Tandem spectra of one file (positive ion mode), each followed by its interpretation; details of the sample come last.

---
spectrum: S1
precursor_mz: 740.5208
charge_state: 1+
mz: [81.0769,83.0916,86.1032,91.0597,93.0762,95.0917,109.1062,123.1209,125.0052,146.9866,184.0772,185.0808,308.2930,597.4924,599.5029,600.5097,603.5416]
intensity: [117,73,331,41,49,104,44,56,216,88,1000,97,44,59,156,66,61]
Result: Peaks explained: 600.5097 C35H71NO4P+, 599.5029 C39H67O4+, 597.4924 C39H65O4+, 308.2930 C20H38NO+, 184.0772 C12H10NO+. Composition C41H75NO8P+; not identified further. Likely class: Glycerophospholipids. Estimated probability 1.00. Eluted at 316 s.

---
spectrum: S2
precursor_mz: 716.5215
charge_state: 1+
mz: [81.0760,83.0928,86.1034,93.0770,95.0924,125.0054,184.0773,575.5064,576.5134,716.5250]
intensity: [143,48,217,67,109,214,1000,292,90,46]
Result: Peaks explained: 576.5134 C33H71NO4P+, 575.5064 C37H67O4+, 184.0773 C12H10NO+. Composition C39H75NO8P+; not identified further. Likely class: Glycerophospholipids. Estimated probability 0.99. Eluted at 337 s.

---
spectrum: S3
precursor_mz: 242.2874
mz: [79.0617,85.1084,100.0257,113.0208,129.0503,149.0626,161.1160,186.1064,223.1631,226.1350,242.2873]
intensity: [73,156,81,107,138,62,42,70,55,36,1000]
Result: No annotation. Eluted at 473 s.

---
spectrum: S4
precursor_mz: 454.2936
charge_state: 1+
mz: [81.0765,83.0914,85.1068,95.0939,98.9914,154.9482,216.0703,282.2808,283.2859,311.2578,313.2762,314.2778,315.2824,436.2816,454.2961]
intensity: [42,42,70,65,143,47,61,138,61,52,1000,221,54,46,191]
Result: Main product ions: 313.2762 C19H37O3+, 282.2808 C18H36NO+. lysophosphatidylethanolamine; LPE 16:0; C21H44NO7P; [M+H]+. The spectrum gives chain length, not branching or attachment site. Eluted at 178 s.

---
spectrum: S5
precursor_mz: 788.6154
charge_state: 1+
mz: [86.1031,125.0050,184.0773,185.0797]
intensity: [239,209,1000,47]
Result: Ion C44H87NO8P+, likely [M+H]+ of C44H86NO8P; structure open. Estimated probability 0.95. Eluted at 212 s.

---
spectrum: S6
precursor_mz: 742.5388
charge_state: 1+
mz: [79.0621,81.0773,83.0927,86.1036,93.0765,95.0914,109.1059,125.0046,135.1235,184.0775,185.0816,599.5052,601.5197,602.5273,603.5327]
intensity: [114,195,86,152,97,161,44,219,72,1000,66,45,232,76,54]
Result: Assigned ions: 601.5197 C39H69O4+, 184.0775 C12H10NO+. Composition C41H77NO8P+; not identified further. Likely class: Glycerophospholipids. Estimated probability 0.99. Eluted at 339 s.

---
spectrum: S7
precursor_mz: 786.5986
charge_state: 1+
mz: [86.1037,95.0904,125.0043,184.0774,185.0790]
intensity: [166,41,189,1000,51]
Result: Composition C44H85NO8P+; not identified further. Likely class: Glycerophospholipids. Estimated probability 0.98. Eluted at 513 s.

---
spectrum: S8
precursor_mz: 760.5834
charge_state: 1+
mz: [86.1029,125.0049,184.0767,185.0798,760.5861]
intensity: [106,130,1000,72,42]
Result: Ion C42H83NO8P+, likely [M+H]+ of C42H82NO8P; structure open. Likely class: Glycerophospholipids. Estimated probability 0.94. Eluted at 514 s.

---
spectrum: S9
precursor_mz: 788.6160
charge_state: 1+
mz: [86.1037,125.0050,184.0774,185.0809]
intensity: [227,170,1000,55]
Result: Ion C44H87NO8P+, likely [M+H]+ of C44H86NO8P; structure open. Likely class: Glycerophospholipids. Estimated probability 0.95. Eluted at 245 s.

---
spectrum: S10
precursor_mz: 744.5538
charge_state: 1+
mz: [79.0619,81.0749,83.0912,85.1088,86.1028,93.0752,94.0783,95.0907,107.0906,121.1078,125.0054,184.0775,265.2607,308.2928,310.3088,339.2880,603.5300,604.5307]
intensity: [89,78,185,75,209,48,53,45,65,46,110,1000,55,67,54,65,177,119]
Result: Assigned ions: 604.5307 C38H70NO4+, 184.0775 C12H10NO+. Composition C41H79NO8P+; not identified further. Likely class: Glycerophospholipids. Estimated probability 0.96. Eluted at 433 s.

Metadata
Species: Mus musculus
Acquired on: impact
Preparation in this study: Tissue homogenized in 50% methanol (aqueous) then 3:1 dichloromethane:methanol (organic); UHPLC C8 column, water/acetonitrile with 0.1% formic acid; Bruker Maxis Impact HD QTOF, positive mode, data-dependent MS/MS.
Sample: extract: organic (dichloromethane:methanol 3:1); material: ear tissue, lesion site or matched center; treatment: uninfected control; time: 8 weeks post-infection
Title: Leishmania major ear infection Apr 2017
Accession: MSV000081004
